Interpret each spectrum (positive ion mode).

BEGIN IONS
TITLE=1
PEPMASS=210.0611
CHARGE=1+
129.0184 100 C5H5O4+ loss of CH7NO3
147.0290 41 C5H7O5+ loss of CH5NO2
157.0135 40 C6H5O5+ loss of 2 H2O + NH3
149.0600 30
139.0028 26
105.0337 20
175.0240 10 C6H7O6+ loss of H2O + NH3
130.0218 7
111.0079 5 C5H3O3+ loss of CH9NO4
68.9975 3 C3HO2+ loss of C3H11NO5
193.9307 3
158.0170 2
193.0345 2 C6H9O7+ loss of NH3
148.0323 2
END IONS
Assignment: Putatively Citric acid (C6H8O7, [M+NH4]+): O=C(O)CC(O)(CC(=O)O)C(=O)O. Compound class: Organic acids and derivatives > Carboxylic acids and derivatives. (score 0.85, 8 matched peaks). Eluted at 0.4 min.

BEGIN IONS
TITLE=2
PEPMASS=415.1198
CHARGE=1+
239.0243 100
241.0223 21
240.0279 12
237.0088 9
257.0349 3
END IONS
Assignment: Unassigned. Eluted at 0.5 min.

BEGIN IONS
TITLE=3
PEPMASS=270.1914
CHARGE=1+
89.0599 100 C4H9O2+ loss of C7H19NO4
133.0861 34 C6H13O3+ loss of C5H15NO3
253.1649 32 C11H25O6+ loss of NH3
192.9111 14
248.9004 14
177.1123 14 C8H17O4+ loss of C3H11NO2
59.0496 8 C3H7O+
220.9056 6
133.0652 6 C9H9O+ loss of C2H19NO5
87.0441 6 C4H7O2+ loss of C7H21NO4
103.0387 5 C4H7O3+ loss of C7H21NO3
210.9196 5
241.2926 5
149.0598 5
116.1356 5
174.9005 5
84.9600 5
201.8678 4
98.9593 4
131.0347 4 C5H7O4+ loss of C6H21NO2
54.9243 4
56.0623 4
52.9418 3
END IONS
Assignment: Ion C11H28NO6+, likely [M+NH4]+ of C11H24O6; structure open. Likely class: Organooxygen compounds. Confidence 0.91. Eluted at 1.9 min.
Chance of each structure for C11H24O6 [M+NH4]+: CC(CO)OCCOCCOCCOCCO (in silico) 10% | CC(O)COCCOCCOCCOCCO 10% | 2,5,8,11,14-Pentaoxahexadecan-16-ol, COCCOCCOCCOCCOCCO 7% | other 73%

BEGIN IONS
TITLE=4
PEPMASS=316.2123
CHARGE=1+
102.0915 100 C5H12NO+
316.2123 36 precursor
123.1170 19 C9H15+ loss of C7H15NO5
149.0599 12 C9H9O2+ loss of C7H21NO3
150.0632 8
81.0701 7 C6H9+
62.0605 5 C2H8NO+
103.0948 5
115.0391 4
128.1072 4
87.0443 2
124.1204 2
END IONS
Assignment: Ion C16H30NO5+, likely [M+H]+ of C16H29NO5; structure open. Likely class: Fatty Acyls. Confidence 0.89. Eluted at 2.0 min.
Chance of each structure for C16H29NO5 [M+H]+: COC(=O)CCC(=O)OCCN1C(C)(C)CC(O)CC1(C)C 10% | CC1(C)CC(OC(=O)CCCC(=O)O)CC(C)(C)N1CCO (in silico) 3% | COC(=O)CCC(=O)OC1CC(C)(C)N(CCO)C(C)(C)C1 (in silico) 3% | other 84%

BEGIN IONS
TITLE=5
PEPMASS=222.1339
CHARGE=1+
187.0966 100 C9H15O4+ loss of H2O + NH3
111.0442 51 C6H7O2+ loss of C3H13NO3
101.0598 40 C5H9O2+ loss of C4H11NO3
129.0547 32 C6H9O3+ loss of C3H11NO2
58.0656 19
119.0493 18 C8H7O+ loss of CH13NO4
178.1228 15
147.0653 14 C6H11O4+ loss of C3H9NO
188.0999 11
165.0548 8
83.0493 7 C5H7O+ loss of C4H13NO4
55.0548 6 C4H7+ loss of C5H13NO5
91.0543 6 C7H7+ loss of C2H13NO5
93.0700 5 C7H9+ loss of C2H11NO5
135.0443 5
163.0389 5
121.0650 4 C8H9O+ loss of CH11NO4
200.9722 4
112.0475 3
130.0580 3
169.0860 2
155.9748 2
113.9637 2
149.0234 2
179.1262 2
177.9568 2
141.9588 2
END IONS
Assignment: Ion C9H20NO5+, likely [M+NH4]+ of C9H16O5; structure open. Confidence 0.95. Eluted at 2.2 min.

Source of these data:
Organism: Mus musculus
Acquired on: Q Exactive
Preparation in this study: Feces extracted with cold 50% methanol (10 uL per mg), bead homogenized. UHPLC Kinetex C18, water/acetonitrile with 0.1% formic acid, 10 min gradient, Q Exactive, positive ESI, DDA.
Method: C18 positive mode DDA Q Exactive
Material: serum
Title: Maternal Infant Mouse Antibiotics
Accession: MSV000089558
